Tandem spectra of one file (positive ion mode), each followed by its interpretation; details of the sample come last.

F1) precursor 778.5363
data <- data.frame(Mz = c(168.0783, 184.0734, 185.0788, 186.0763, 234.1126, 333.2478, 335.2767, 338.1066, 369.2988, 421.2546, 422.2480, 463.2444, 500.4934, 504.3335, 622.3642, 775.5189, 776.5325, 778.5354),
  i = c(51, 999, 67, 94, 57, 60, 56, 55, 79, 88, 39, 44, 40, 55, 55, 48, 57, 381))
Fragments are those of a phosphatidylcholine. Mass fits PC 36:6, C44H76NO8P, as [M+H]+. Sum composition; the individual chains are not resolved. RT = 558 s.
Assigned peaks: 168.0783 = C5H15NO3P+; 184.0734 = C5H15NO4P+; 234.1126 = C13H16NO3+; 335.2767 = C25H35+; 369.2988 = C22H41O4+; 421.2546 = C31H33O+; 463.2444 = C22H40O8P+

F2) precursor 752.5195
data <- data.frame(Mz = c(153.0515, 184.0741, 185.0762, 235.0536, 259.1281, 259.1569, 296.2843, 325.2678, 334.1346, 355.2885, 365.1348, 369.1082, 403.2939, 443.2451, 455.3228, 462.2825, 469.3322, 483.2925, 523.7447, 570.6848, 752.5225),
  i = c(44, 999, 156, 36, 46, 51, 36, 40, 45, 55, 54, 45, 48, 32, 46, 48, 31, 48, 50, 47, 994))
Lipid: PC 34:5 (C42H74NO8P, [M+H]+). Only the total of carbons and double bonds is known. RT = 517 s.
Assigned peaks: 184.0741 = C5H15NO4P+; 369.1082 = C17H22O7P+; 752.5225 = precursor

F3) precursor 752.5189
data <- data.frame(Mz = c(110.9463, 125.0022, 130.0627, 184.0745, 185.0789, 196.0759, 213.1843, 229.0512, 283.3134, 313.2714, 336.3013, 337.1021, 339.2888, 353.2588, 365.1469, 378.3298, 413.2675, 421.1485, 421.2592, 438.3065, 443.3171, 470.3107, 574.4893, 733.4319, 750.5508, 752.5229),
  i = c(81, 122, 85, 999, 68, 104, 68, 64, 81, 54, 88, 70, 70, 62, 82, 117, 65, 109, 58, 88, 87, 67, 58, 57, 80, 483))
Fragments are those of a phosphatidylcholine. Mass fits PC 34:5, C42H74NO8P, as [M+H]+. Sum composition; the individual chains are not resolved. RT = 547 s.
Assigned peaks: 196.0759 = C13H10NO+; 213.1843 = C13H25O2+; 229.0512 = C13H9O4+; 339.2888 = C21H39O3+; 752.5229 = precursor

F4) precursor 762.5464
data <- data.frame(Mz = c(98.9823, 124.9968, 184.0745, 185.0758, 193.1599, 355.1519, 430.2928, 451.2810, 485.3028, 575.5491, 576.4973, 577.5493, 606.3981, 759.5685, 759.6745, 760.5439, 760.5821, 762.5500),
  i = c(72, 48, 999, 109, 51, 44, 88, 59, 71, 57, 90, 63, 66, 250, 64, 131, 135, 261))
Level 3: PC O-36:7 | C44H76NO7P | [M+H]+. RT = 571 s.
Assigned peaks: 193.1599 = C13H21O+; 451.2810 = C22H44O7P+; 485.3028 = C26H46O6P+; 576.4973 = C36H66NO4+; 606.3981 = C34H57NO6P+; 762.5500 = precursor

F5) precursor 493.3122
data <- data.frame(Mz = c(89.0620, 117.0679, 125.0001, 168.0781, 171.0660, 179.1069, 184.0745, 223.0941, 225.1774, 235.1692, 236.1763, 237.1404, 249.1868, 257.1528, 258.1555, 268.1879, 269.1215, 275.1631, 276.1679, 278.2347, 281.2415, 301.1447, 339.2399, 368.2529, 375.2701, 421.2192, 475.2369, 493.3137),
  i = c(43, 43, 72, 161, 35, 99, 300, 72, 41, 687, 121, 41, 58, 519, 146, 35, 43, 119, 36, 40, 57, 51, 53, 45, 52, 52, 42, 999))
Unassigned. RT = 450 s

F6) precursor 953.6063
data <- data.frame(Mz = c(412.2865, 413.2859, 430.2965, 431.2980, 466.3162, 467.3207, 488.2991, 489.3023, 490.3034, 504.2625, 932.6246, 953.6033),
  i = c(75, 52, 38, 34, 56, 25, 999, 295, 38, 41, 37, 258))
Ion formula C52H86N2NaO12+; adduct and structure open. Class: Steroids and steroid derivatives. RT = 338 s.
Assigned peaks: 504.2625 = C27H38NO8+; 953.6033 = precursor

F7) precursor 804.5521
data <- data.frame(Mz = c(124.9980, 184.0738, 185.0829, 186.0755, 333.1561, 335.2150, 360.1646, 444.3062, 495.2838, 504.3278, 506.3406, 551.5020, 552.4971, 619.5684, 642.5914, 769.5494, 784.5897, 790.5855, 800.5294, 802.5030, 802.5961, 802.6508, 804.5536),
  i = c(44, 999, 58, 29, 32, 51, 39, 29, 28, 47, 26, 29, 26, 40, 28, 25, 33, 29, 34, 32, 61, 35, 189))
Lipid: PC 38:7 (C46H78NO8P, [M+H]+). Only the total of carbons and double bonds is known. RT = 561 s.
Assigned peaks: 184.0738 = C5H15NO4P+; 504.3278 = C29H47NO4P+; 619.5684 = C40H75O4+; 804.5536 = precursor

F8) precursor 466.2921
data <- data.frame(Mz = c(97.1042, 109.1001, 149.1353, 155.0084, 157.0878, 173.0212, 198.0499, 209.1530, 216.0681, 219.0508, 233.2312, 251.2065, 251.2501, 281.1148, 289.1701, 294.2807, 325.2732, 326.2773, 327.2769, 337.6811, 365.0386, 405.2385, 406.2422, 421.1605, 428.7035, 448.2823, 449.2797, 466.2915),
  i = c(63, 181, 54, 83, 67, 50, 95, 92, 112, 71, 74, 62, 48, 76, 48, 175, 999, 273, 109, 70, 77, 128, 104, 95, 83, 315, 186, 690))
[M+H]+ of LPE 17:1, C22H44NO7P (rule-based lipid annotation). RT = 445 s.
Assigned peaks: 109.1001 = C8H13+; 173.0212 = C3H10O6P+; 209.1530 = C13H21O2+; 281.1148 = C11H22O6P+; 294.2807 = C19H36NO+; 325.2732 = C20H37O3+; 405.2385 = C20H38O6P+ loss of C2H7NO; 448.2823 = C22H43NO6P+ loss of H2O; 466.2915 = precursor

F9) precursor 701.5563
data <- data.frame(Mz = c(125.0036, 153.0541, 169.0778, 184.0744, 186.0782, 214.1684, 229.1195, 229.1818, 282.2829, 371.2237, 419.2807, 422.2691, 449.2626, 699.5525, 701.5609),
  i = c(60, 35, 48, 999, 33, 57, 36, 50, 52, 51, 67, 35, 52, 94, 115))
sphingomyelin; SM 34:2;O2; C39H77N2O6P; [M+H]+. RT = 558 s.
Assigned peaks: 184.0744 = C5H15NO4P+; 701.5609 = precursor

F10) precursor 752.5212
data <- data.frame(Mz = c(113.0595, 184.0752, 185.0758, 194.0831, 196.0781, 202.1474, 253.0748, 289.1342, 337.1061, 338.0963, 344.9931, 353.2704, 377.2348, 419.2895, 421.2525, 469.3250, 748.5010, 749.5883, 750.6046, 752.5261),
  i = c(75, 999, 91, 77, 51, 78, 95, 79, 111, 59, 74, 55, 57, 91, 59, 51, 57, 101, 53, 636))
Level 3: PC 34:5 | C42H74NO8P | [M+H]+. RT = 548 s.
Assigned peaks: 113.0595 = C6H9O2+; 194.0831 = C10H12NO3+; 353.2704 = C21H37O4+; 377.2348 = C22H33O5+; 421.2525 = C24H38O4P+; 752.5261 = precursor

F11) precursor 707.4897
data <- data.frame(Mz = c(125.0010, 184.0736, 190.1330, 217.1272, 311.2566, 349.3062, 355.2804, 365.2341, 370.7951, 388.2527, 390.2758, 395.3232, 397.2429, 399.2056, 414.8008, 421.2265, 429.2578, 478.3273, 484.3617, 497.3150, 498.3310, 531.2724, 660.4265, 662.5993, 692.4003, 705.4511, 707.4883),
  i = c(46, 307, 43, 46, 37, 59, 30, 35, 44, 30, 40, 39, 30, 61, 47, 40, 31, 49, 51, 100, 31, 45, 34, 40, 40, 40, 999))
No annotation. RT = 518 s

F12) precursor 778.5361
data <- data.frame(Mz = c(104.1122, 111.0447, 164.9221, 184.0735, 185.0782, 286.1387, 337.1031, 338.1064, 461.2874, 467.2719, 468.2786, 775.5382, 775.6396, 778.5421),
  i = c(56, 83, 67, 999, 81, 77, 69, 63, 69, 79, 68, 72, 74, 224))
Lipid: PC 36:6 (C44H76NO8P, [M+H]+). Sum composition; the individual chains are not resolved. RT = 528 s.
Assigned peaks: 111.0447 = C6H7O2+; 184.0735 = C5H15NO4P+; 778.5421 = precursor

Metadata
Organism or sample type: Tunicata
MS platform: Bruker Maxis qTOF
Preparation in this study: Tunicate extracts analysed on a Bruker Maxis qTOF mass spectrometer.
This injection: method: Bruker Maxis qTOF; material: tunicate extract; setting: South Africa marine collection
Study: South African Tunicate Collection
